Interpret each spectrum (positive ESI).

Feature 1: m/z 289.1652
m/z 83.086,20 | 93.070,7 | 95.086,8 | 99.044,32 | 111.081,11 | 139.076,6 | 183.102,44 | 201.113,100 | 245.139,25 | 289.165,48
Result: Likely formula C14H24O6 ([M+H]+, ion C14H25O6+). (p = 0.96). Retention time: 5.3 min.
Possible structures for C14H24O6 [M+H]+ (probability): O=C1CCCCCCC(=O)OCCOCCOCCO1 (in silico), p=0.16 | something else, p=0.84

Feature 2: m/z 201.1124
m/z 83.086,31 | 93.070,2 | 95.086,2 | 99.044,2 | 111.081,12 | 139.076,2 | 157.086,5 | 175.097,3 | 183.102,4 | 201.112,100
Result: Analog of Suberic acid (O=C(O)CCCCCCC(=O)O); mass difference +26.0157, +C2H2. That gives C10H16O4 ([M+H]+). The link is tentative. Co-elutes with scan 1, which gives this ion as a fragment: possibly formed in the source. Retention time: 5.3 min.

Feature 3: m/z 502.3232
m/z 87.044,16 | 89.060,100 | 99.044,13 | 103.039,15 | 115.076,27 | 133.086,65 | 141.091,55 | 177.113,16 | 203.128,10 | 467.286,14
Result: Ion formula C22H48NO11+; adduct and structure open. (p = 1.00). Retention time: 5.3 min.
Possible structures (probability): NCCOCCOCCOCCOCCOCCOCCOCCOCCOCCOCCO as [M+H]+, p=0.14 | C=COCCOCCOCCOCCOCCOCCOCCOCCOCCOCCO as [M+NH4]+, p=0.14 | 1,4,7,10,13,16,19,22,25,28,31-undecaoxacyclotritriacontane, C1COCCOCCOCCOCCOCCOCCOCCOCCOCCOCCO1 as [M+NH4]+, p=0.06 | CC(C)(C)OC(=O)COCCOCCOCCOCCOCCOCCOCCOCCO as [M+NH4]+, p=0.03 | something else, p=0.63

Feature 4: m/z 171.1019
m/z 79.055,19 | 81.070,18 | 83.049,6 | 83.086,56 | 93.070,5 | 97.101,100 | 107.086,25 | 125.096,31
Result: Ion formula C9H15O3+; adduct and structure open. (p = 1.00). Retention time: 5.3 min.

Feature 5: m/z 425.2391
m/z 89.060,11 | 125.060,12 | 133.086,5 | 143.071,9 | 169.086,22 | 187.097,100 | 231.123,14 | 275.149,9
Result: Ion formula C19H37O10+; adduct and structure open. Another ion of the same compound would help confirm this. (p = 0.95). Retention time: 5.3 min.

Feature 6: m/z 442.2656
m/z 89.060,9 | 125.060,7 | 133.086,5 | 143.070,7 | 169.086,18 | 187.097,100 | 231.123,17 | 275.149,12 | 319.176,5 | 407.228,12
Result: Likely formula C19H36O10 ([M+NH4]+, ion C19H40NO10+). (p = 0.97). Retention time: 5.3 min.
Possible structures for C19H36O10 [M+NH4]+ (probability): O=C(O)CCCCCC(=O)OCCOCCOCCOCCOCCOCCO (in silico), p=0.16 | something else, p=0.84

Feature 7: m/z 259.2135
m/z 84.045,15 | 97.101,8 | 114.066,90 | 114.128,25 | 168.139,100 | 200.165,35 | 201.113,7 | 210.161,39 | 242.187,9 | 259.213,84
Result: Likely formula C12H26N4O2 ([M+H]+, ion C12H27N4O2+). Likely class: Carboxylic acids and derivatives. (p = 0.85). Retention time: 5.2 min.

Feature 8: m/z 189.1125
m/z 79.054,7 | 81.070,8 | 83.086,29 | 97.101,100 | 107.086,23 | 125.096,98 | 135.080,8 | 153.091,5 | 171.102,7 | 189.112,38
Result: Level 2: Azelaic acid | C9H16O4 | [M+H]+ | O=C(O)CCCCCCCC(=O)O. (Fatty Acyls). Retention time: 5.3 min.

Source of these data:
Source given for the study: environmental samples
Instrument: Q Exactive
Study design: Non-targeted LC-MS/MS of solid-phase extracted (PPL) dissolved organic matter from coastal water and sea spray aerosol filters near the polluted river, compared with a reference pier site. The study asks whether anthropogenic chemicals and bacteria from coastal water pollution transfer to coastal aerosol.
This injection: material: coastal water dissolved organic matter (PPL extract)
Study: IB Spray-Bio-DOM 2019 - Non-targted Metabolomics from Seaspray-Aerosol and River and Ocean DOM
